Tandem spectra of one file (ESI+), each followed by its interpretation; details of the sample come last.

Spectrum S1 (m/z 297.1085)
(116.0705,9%) C5H10NO2+
(122.0713,14%)
(233.0950,10%)
(235.1080,11%) C12H15N2O3+ (loss of CH2O3)
(251.1042,17%)
(261.0885,13%)
(279.0976,53%) C13H15N2O5+ (loss of H2O)
(279.1340,25%)
(280.0806,10%)
(297.1089,100%) C13H17N2O6+ (precursor)
-> Ion formula C13H17N2O6+; adduct and structure open. Confidence 1.00. tR 66 s.

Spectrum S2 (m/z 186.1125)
(83.0857,4%) C6H11+
(98.0966,3%) C6H12N+ (loss of C3H4O3)
(104.0707,24%) C4H10NO2+ (loss of C5H6O)
(110.0603,7%) C6H8NO+ (loss of C3H8O2)
(123.0805,4%) C8H11O+ (loss of CH5NO2)
(126.0551,5%) C6H8NO2+ (loss of C3H8O)
(144.0656,3%) C6H10NO3+ (loss of C3H6)
(151.0755,7%) C9H11O2+ (loss of H2O + NH3)
(168.1016,18%) C9H14NO2+ (loss of H2O)
(186.1126,100%) C9H16NO3+ (precursor)
-> Ion formula C9H16NO3+; adduct and structure open. Confidence 1.00. tR 112 s.

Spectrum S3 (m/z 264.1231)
(101.0596,3%) C5H9O2+
(113.0832,3%)
(160.1120,4%) C11H14N+
(165.0912,2%) C10H13O2+ (loss of C4H5NO2)
(183.1016,3%) C10H15O3+ (loss of C4H3NO)
(204.1024,2%) C12H14NO2+ (loss of C2H4O2)
(218.1173,4%) C13H16NO2+ (loss of CH2O2)
(246.1125,13%) C14H16NO3+ (loss of H2O)
(246.1502,3%)
(264.1240,100%) C14H18NO4+ (precursor)
-> Ion formula C14H18NO4+; adduct and structure open. Confidence 0.97. tR 121 s.
Structure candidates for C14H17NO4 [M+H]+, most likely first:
- CC=C1C(=O)N2C(C(=O)O)=C3C(OC)CCCC3C12: 6%
- CCC1(O)CC(=O)OCc2c1cc1n(c2=O)CCC1 (in silico): 4%
- O=C1OC23CC4OC4C(CN4CCCCC42)C32OC12: 3%
- other: 87%

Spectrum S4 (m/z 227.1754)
(83.0857,7%) C6H11+
(93.0700,3%)
(100.1121,100%) C6H14N+
(107.0855,6%) C8H11+
(121.1013,4%)
(135.0804,4%) C9H11O+ (loss of C3H12N2O)
(163.0756,4%)
(163.1122,4%)
(209.1652,30%) C12H21N2O+ (loss of H2O)
(227.1757,55%) C12H23N2O2+ (precursor)
-> Ion formula C12H23N2O2+; adduct and structure open. Confidence 1.00. tR 9 s.

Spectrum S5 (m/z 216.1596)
(95.0492,10%) C6H7O+
(112.0759,17%) C6H10NO+
(125.0601,9%)
(135.0808,7%) C9H11O+ (loss of C2H11NO2)
(139.0756,10%) C8H11O2+ (loss of C3H11NO)
(141.0548,14%)
(154.1228,48%) C9H16NO+ (loss of C2H6O2)
(181.0861,31%)
(199.0956,14%)
(216.1587,100%) C11H22NO3+ (precursor)
-> Ion formula C11H22NO3+; adduct and structure open. Confidence 0.91. tR 61 s.

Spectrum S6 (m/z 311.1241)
(231.1135,6%) C13H15N2O2+ (loss of CH4O4)
(247.1091,10%)
(249.1237,7%) C13H17N2O3+ (loss of CH2O3)
(265.1186,8%) C13H17N2O4+ (loss of CH2O2)
(275.1033,13%) C14H15N2O4+ (loss of 2 H2O)
(293.0781,5%)
(293.1131,50%) C14H17N2O5+ (loss of H2O)
(293.1486,4%)
(294.1012,6%)
(311.1246,100%) C14H19N2O6+ (precursor)
-> C14H19N2O6+; most likely C14H18N2O6 as [M+H]+. No structure assigned. Confidence 0.87. tR 64 s.

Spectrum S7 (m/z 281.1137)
(151.0863,4%) C8H11N2O+
(175.1516,3%)
(219.1135,5%) C12H15N2O2+ (loss of CH2O3)
(235.1089,7%)
(237.1226,4%) C12H17N2O3+ (loss of CO2)
(245.0923,5%) C13H13N2O3+ (loss of 2 H2O)
(263.0672,3%)
(263.1033,20%) C13H15N2O4+ (loss of H2O)
(263.1376,6%)
(281.1146,100%) C13H17N2O5+ (precursor)
-> Ion formula C13H17N2O5+; adduct and structure open. Confidence 0.98. tR 59 s.

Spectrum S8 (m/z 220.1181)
(85.0648,7%) C5H9O+
(90.0551,100%) C3H8NO2+
(116.0344,19%) C4H6NO3+
(124.0758,15%) C7H10NO+ (loss of C2H8O4)
(125.0601,7%) C7H9O2+ (loss of C2H9NO3)
(142.0866,7%) C7H12NO2+ (loss of C2H6O3)
(184.0970,32%) C9H14NO3+ (loss of 2 H2O)
(185.0811,9%) C9H13O4+ (loss of H2O + NH3)
(202.1075,42%) C9H16NO4+ (loss of H2O)
(220.1160,28%) C9H18NO5+ (precursor)
-> Ion formula C9H18NO5+; adduct and structure open. Confidence 1.00. tR 115 s.

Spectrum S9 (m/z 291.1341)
(145.0649,4%) C10H9O+
(179.0817,4%) C9H11N2O2+
(193.0977,3%) C10H13N2O2+ (loss of C5H6O2)
(245.1315,6%)
(247.1443,3%) C14H19N2O2+ (loss of CO2)
(255.1121,4%) C15H15N2O2+ (loss of 2 H2O)
(256.0958,3%)
(273.0886,4%)
(273.1230,20%) C15H17N2O3+ (loss of H2O)
(291.1344,100%) C15H19N2O4+ (precursor)
-> Ion formula C15H19N2O4+; adduct and structure open. Confidence 0.99. tR 116 s.

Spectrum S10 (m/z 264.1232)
(101.0597,2%) C5H9O2+
(113.0597,3%) C6H9O2+
(144.0655,24%) C6H10NO3+
(183.1019,3%) C10H15O3+ (loss of C4H3NO)
(190.0709,3%)
(211.0966,3%) C11H15O4+ (loss of C3H3N)
(218.1189,3%)
(246.1103,8%)
(247.1092,2%)
(264.1243,100%) C14H18NO4+ (precursor)
-> Ion formula C14H18NO4+; adduct and structure open. Confidence 1.00. tR 68 s.

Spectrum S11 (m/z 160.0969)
(81.0700,2%)
(96.0809,2%)
(98.0965,100%) C6H12N+ (loss of CH2O3)
(100.0758,3%)
(113.9638,13%)
(114.0915,9%) C6H12NO+ (loss of CH2O2)
(131.9743,5%)
(142.0864,36%) C7H12NO2+ (loss of H2O)
(160.0972,19%) C7H14NO3+ (precursor)
-> C7H14NO3+; most likely C7H13NO3 as [M+H]+. No structure assigned. Confidence 0.93. tR 87 s.
Structure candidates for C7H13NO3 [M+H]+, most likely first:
- 7-amino-3-oxoheptanoic acid, NCCCCC(=O)CC(=O)O: 10%
- other: 90%

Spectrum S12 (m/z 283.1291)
(95.0496,9%) C6H7O+
(99.0442,12%) C5H7O2+
(221.0946,6%)
(237.1246,9%)
(247.1073,7%) C13H15N2O3+ (loss of 2 H2O)
(247.1341,8%)
(265.0832,10%)
(265.1186,28%) C13H17N2O4+ (loss of H2O)
(266.1070,7%)
(283.1303,100%) C13H19N2O5+ (precursor)
-> Ion formula C13H19N2O5+; adduct and structure open. Confidence 0.91. tR 70 s.

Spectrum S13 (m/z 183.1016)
(93.0700,48%) C7H9+ (loss of C3H6O3)
(95.0856,56%) C7H11+ (loss of C3H4O3)
(97.0650,44%) C6H9O+ (loss of C4H6O2)
(99.0442,65%) C5H7O2+ (loss of C5H8O)
(123.0805,84%) C8H11O+ (loss of C2H4O2)
(125.0599,92%) C7H9O2+ (loss of C3H6O)
(137.0963,83%) C9H13O+ (loss of CH2O2)
(147.0805,31%) C10H11O+ (loss of 2 H2O)
(165.0913,100%) C10H13O2+ (loss of H2O)
(183.1014,53%) C10H15O3+ (precursor)
-> Ion formula C10H15O3+; adduct and structure open. Confidence 1.00. tR 4 s.

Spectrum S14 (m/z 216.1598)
(84.0445,3%)
(97.0887,4%)
(112.0757,25%) C6H10NO+
(113.0835,4%)
(114.0913,4%) C6H12NO+
(134.0983,3%)
(134.1176,12%) C6H16NO2+ (loss of C5H6O)
(136.1121,3%) C9H14N+ (loss of C2H8O3)
(154.1227,79%) C9H16NO+ (loss of C2H6O2)
(216.1591,100%) C11H22NO3+ (precursor)
-> Ion formula C11H22NO3+; adduct and structure open. Confidence 1.00. tR 39 s.

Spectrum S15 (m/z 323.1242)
(259.1082,5%) C14H15N2O3+ (loss of CH2O2 + H2O)
(261.1233,7%) C14H17N2O3+ (loss of CH2O3)
(263.1039,4%)
(277.1188,10%) C14H17N2O4+ (loss of CH2O2)
(287.1030,5%) C15H15N2O4+ (loss of 2 H2O)
(305.0768,5%)
(305.1138,23%) C15H17N2O5+ (loss of H2O)
(305.1486,5%)
(306.1025,6%)
(323.1251,100%) C15H19N2O6+ (precursor)
-> Ion formula C15H19N2O6+; adduct and structure open. Confidence 0.99. tR 61 s.

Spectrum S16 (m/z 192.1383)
(91.0542,2%) C7H7+ from *c1cccc(C)c1
(100.0757,6%) C5H10NO+ from *C(=O)N(CC)CC
(109.0649,4%) C7H9O+ (loss of C5H9N)
(119.0492,100%) C8H7O+ from *C(=O)c1cccc(C)c1
(157.0862,2%)
(174.0905,2%)
(192.1383,98%) C12H18NO+ (precursor)
-> Putatively DEET (C12H17NO, [M+H]+): CCN(CC)C(=O)c1cccc(C)c1 Regioisomers cannot be ruled out by MS2. Compound class: Benzenoids > Benzene and substituted derivatives. tR 66 s.

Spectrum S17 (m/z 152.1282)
(82.0653,2%)
(94.0653,3%)
(99.0805,3%)
(110.0602,14%)
(117.0911,100%) C6H13O2+ (loss of H2O + NH3)
(124.0759,5%)
(134.0600,4%)
(135.1017,34%) C6H15O3+ (loss of NH3)
-> C6H18NO3+; most likely C6H14O3 as [M+NH4]+. No structure assigned. Confidence 0.99. tR 118 s.
Structure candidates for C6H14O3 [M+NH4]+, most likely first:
- Trimethylolpropane, CCC(CO)(CO)CO: 25%
- 1,1'-oxydi-2-propanol, CC(O)COCC(C)O: 13%
- 3-(3-hydroxypropoxy)propan-1-ol, OCCCOCCCO: 3%
- other: 59%

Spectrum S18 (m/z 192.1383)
(91.0541,3%)
(100.0757,4%) C5H10NO+ (loss of C7H8)
(105.0698,2%)
(109.0648,2%)
(119.0493,90%) C8H7O+ (loss of C4H11N)
(133.0648,11%) C9H9O+ (loss of C3H9N)
(157.0861,2%)
(174.0905,2%)
(192.1383,100%) C12H18NO+ (precursor)
-> Ion formula C12H18NO+; adduct and structure open. Likely class: Benzene and substituted derivatives. Confidence 1.00. tR 95 s.

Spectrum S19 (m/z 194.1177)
(107.0492,4%) C7H7O+ (loss of C4H9NO)
(135.0441,55%) C8H7O2+ (loss of C3H9N)
(176.0692,1%)
(194.1180,100%) C11H16NO2+ (precursor)
-> Ion formula C11H16NO2+; adduct and structure open. Confidence 1.00. tR 57 s.

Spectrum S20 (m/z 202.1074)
(107.0857,23%) C8H11+ (loss of CH5NO4)
(125.0598,100%) C7H9O2+ (loss of C2H7NO2)
(139.0755,38%) C8H11O2+ (loss of CH5NO2)
(142.0863,14%)
(149.0963,16%)
(167.0704,58%) C9H11O3+ (loss of H2O + NH3)
(167.1068,64%)
(184.0958,16%)
(185.0812,77%) C9H13O4+ (loss of NH3)
(202.1072,58%) C9H16NO4+ (precursor)
-> Ion formula C9H16NO4+; adduct and structure open. Confidence 1.00. tR 117 s.

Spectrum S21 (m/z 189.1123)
(83.0493,8%) C5H7O+
(93.0700,16%) C7H9+ (loss of C2H8O4)
(95.0492,100%) C6H7O+ (loss of C3H10O3)
(99.0805,8%) C6H11O+ (loss of C3H6O3)
(109.0649,57%) C7H9O+ (loss of C2H8O3)
(111.0805,22%) C7H11O+ (loss of C2H6O3)
(125.0962,18%) C8H13O+ (loss of CH2O2 + H2O)
(135.0805,14%) C9H11O+ (loss of 3 H2O)
(153.0912,97%) C9H13O2+ (loss of 2 H2O)
(171.1019,11%) C9H15O3+ (loss of H2O)
-> C9H17O4+; most likely C9H16O4 as [M+H]+. No structure assigned. Confidence 0.87. tR 72 s.

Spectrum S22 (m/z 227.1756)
(83.0857,6%) C6H11+
(84.0810,6%) C5H10N+
(100.1121,100%) C6H14N+
(107.0856,5%) C8H11+
(149.0962,5%) C10H13O+ (loss of C2H10N2O)
(168.1020,4%) C9H14NO2+ (loss of C3H9N)
(182.0809,7%)
(209.1653,32%) C12H21N2O+ (loss of H2O)
(210.0752,11%)
(227.1758,56%) C12H23N2O2+ (precursor)
-> Best ion formula, uncertain: C12H23N2O2+. Confidence 0.88. tR 53 s.

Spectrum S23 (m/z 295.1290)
(120.0808,18%) C8H10N+
(123.0795,12%)
(231.1154,7%)
(232.0967,5%) C13H14NO3+ (loss of CH5NO2)
(233.1293,5%) C13H17N2O2+ (loss of CH2O3)
(249.1257,7%)
(259.1062,7%)
(277.1190,34%) C14H17N2O4+ (loss of H2O)
(278.1041,7%)
(295.1292,100%) C14H19N2O5+ (precursor)
-> Ion formula C14H19N2O5+; adduct and structure open. Confidence 0.99. tR 105 s.

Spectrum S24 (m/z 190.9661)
(86.9997,2%)
(111.0441,3%)
(129.0102,18%)
(139.0059,9%)
(146.9764,23%) C6H5Cl2+ (loss of CO2)
(172.9557,100%) C7H3Cl2O+ (loss of H2O)
(190.9662,87%) C7H5Cl2O2+ (precursor)
-> C7H5Cl2O2+; most likely C7H4Cl2O2 as [M+H]+. No structure assigned. Likely class: Benzene and substituted derivatives. Confidence 0.99. tR 3 s.
Structure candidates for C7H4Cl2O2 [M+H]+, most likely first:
- 2,4-Dichlorobenzoic acid, O=C(O)c1ccc(Cl)cc1Cl: 30%
- 2,6-dichlorobenzoic acid, O=C(O)c1c(Cl)cccc1Cl: 10%
- 2,5-dichlorobenzoic acid, O=C(O)c1cc(Cl)ccc1Cl: 9%
- 3,4-dichlorobenzoic acid, O=C(O)c1ccc(Cl)c(Cl)c1: 5%
- 2,3-dichlorobenzoic acid, O=C(O)c1cccc(Cl)c1Cl: 5%
- other: 41%

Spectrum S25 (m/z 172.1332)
(83.0857,4%) C6H11+ (loss of C3H7NO2)
(90.0914,25%) C4H12NO+ (loss of C5H6O)
(96.0808,1%)
(109.1012,3%) C8H13+ (loss of CH5NO2)
(114.0914,5%) C6H12NO+ (loss of C3H6O)
(130.9665,1%)
(137.0599,1%)
(148.9771,2%)
(154.0854,1%)
(172.1333,100%) C9H18NO2+ (precursor)
-> Ion formula C9H18NO2+; adduct and structure open. Confidence 1.00. tR 75 s.

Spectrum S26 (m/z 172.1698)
(83.0856,7%) C6H11+ (loss of C4H11NO)
(90.0913,51%) C4H12NO+ (loss of C6H10)
(114.0913,3%) C6H12NO+ (loss of C4H10)
(154.1225,1%)
(172.1694,100%) C10H22NO+ (precursor)
-> C10H22NO+; most likely C10H21NO as [M+H]+. No structure assigned. Confidence 0.98. tR 41 s.

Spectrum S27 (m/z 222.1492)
(91.0542,1%) C7H7+
(98.0600,1%) C5H8NO+
(98.0964,1%) C6H12N+
(107.0856,10%) C8H11+
(116.0706,13%) C5H10NO2+
(116.1070,1%) C6H14NO+
(176.1063,1%) C11H14NO+ (loss of C2H6O)
(204.1028,3%)
(204.1395,1%)
(222.1487,100%) C13H20NO2+ (precursor)
-> Ion formula C13H20NO2+; adduct and structure open. Confidence 0.99. tR 40 s.

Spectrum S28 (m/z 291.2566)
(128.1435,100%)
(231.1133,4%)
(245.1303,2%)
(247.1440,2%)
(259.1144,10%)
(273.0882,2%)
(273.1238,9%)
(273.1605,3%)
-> No annotation. tR 42 s.

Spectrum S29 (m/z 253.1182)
(109.0650,6%) C7H9O+
(112.0871,7%)
(123.0807,5%) C8H11O+
(142.0981,9%)
(175.1124,6%)
(207.1140,6%)
(217.1225,6%)
(235.1085,33%) C12H15N2O3+ (loss of H2O)
(235.1339,8%)
(253.1190,100%) C12H17N2O4+ (precursor)
-> Ion formula C12H17N2O4+; adduct and structure open. Confidence 0.91. tR 92 s.

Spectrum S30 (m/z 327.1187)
(98.9843,42%)
(111.0441,12%) C6H7O2+
(263.1030,16%) C13H15N2O4+ (loss of CH2O2 + H2O)
(264.0856,11%)
(281.1137,21%) C13H17N2O5+ (loss of CH2O2)
(291.0976,19%) C14H15N2O5+ (loss of 2 H2O)
(309.1088,56%) C14H17N2O6+ (loss of H2O)
(309.1462,21%)
(310.0925,17%) C14H16NO7+ (loss of NH3)
(327.1199,100%) C14H19N2O7+ (precursor)
-> Ion formula C14H19N2O7+; adduct and structure open. Confidence 0.92. tR 59 s.

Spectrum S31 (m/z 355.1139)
(247.1082,14%) C13H15N2O3+
(275.1032,12%) C14H15N2O4+ (loss of CH4O4)
(291.0977,24%) C14H15N2O5+ (loss of CH2O2 + H2O)
(309.1077,19%) C14H17N2O6+ (loss of CH2O2)
(319.0928,28%) C15H15N2O6+ (loss of 2 H2O)
(337.1039,93%) C15H17N2O7+ (loss of H2O)
(337.1401,16%)
(338.0871,20%) C15H16NO8+ (loss of NH3)
(338.1312,18%)
(355.1134,100%) C15H19N2O8+ (precursor)
-> C15H19N2O8+; most likely C15H18N2O8 as [M+H]+. No structure assigned. Confidence 0.87. tR 61 s.

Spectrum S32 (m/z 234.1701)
(75.0442,12%) C3H7O2+
(95.0493,13%) C6H7O+
(98.0965,23%) C6H12N+
(125.0601,13%) C7H9O2+
(139.0751,11%) C8H11O2+ (loss of C3H13NO2)
(153.0911,22%) C9H13O2+ (loss of C2H11NO2)
(156.1386,42%) C9H18NO+ (loss of C2H6O3)
(174.1491,100%) C9H20NO2+ (loss of C2H4O2)
(181.0861,21%)
(199.0962,18%)
-> Ion formula C11H24NO4+; adduct and structure open. Confidence 0.98. tR 87 s.

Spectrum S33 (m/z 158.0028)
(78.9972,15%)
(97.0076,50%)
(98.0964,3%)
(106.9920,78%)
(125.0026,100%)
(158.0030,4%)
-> Not annotated. tR 36 s.

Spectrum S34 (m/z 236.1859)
(81.0701,3%) C6H9+
(98.0965,19%) C6H12N+
(116.1069,7%) C6H14NO+
(156.1385,31%) C9H18NO+ (loss of C2H8O3)
(174.1491,68%) C9H20NO2+ (loss of C2H6O2)
(190.0854,4%)
(218.0818,4%)
(218.1171,9%)
(218.1752,15%) C11H24NO3+ (loss of H2O)
(236.1851,100%) C11H26NO4+ (precursor)
-> Ion formula C11H26NO4+; adduct and structure open. Confidence 1.00. tR 62 s.

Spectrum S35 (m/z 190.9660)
(86.9996,2%)
(111.0441,3%)
(129.0101,17%)
(139.0058,10%)
(146.9763,25%) C6H5Cl2+ (loss of CO2)
(172.9556,100%) C7H3Cl2O+ (loss of H2O)
(190.9661,87%) C7H5Cl2O2+ (precursor)
-> C7H5Cl2O2+; most likely C7H4Cl2O2 as [M+H]+. No structure assigned. Likely class: Benzene and substituted derivatives. Confidence 0.99. tR 23 s.
Structure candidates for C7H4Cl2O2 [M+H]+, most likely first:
- 2,4-Dichlorobenzoic acid, O=C(O)c1ccc(Cl)cc1Cl: 30%
- 2,6-dichlorobenzoic acid, O=C(O)c1c(Cl)cccc1Cl: 10%
- 2,5-dichlorobenzoic acid, O=C(O)c1cc(Cl)ccc1Cl: 9%
- 3,4-dichlorobenzoic acid, O=C(O)c1ccc(Cl)c(Cl)c1: 5%
- 2,3-dichlorobenzoic acid, O=C(O)c1cccc(Cl)c1Cl: 5%
- other: 41%

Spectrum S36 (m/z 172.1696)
(83.0857,7%) C6H11+ (loss of C4H11NO)
(90.0914,50%) C4H12NO+ (loss of C6H10)
(96.0808,1%)
(109.1011,2%) C8H13+ (loss of C2H9NO)
(114.0914,5%) C6H12NO+ (loss of C4H10)
(130.9663,2%)
(137.0600,1%)
(148.9771,2%)
(172.1695,100%) C10H22NO+ (precursor)
-> C10H22NO+; most likely C10H21NO as [M+H]+. No structure assigned. Confidence 0.98. tR 81 s.

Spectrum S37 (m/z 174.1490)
(98.0965,8%) C6H12N+ (loss of C3H8O2)
(100.1121,3%) C6H14N+ (loss of C3H6O2)
(114.0551,2%)
(114.0914,4%) C6H12NO+ (loss of C3H8O)
(116.1070,3%) C6H14NO+ (loss of C3H6O)
(118.1226,6%) C6H16NO+ (loss of C3H4O)
(128.0707,4%)
(132.0655,3%)
(156.1384,26%) C9H18NO+ (loss of H2O)
(174.1490,100%) C9H20NO2+ (precursor)
-> Ion formula C9H20NO2+; adduct and structure open. Confidence 1.00. tR 55 s.

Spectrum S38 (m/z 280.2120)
(98.0965,18%) C6H12N+
(114.0914,5%) C6H12NO+
(116.1071,4%) C6H14NO+
(138.1277,4%) C9H16N+
(156.1385,47%)
(160.1331,3%) C8H18NO2+
(174.1490,47%) C9H20NO2+
(218.1753,26%) C11H24NO3+ (loss of C2H6O2)
(262.2016,11%) C13H28NO4+ (loss of H2O)
(280.2128,100%) C13H30NO5+ (precursor)
-> Ion formula C13H30NO5+; adduct and structure open. Confidence 0.99. tR 67 s.

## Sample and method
Source given for the study: environmental samples
Mass spectrometer: Q Exactive
Study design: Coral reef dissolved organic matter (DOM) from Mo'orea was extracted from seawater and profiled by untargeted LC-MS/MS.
Method: Q Exactive LC-MS/MS, PPL extract
Material: seawater DOM (PPL extract)
Setting: coral reef, Mo'orea
Data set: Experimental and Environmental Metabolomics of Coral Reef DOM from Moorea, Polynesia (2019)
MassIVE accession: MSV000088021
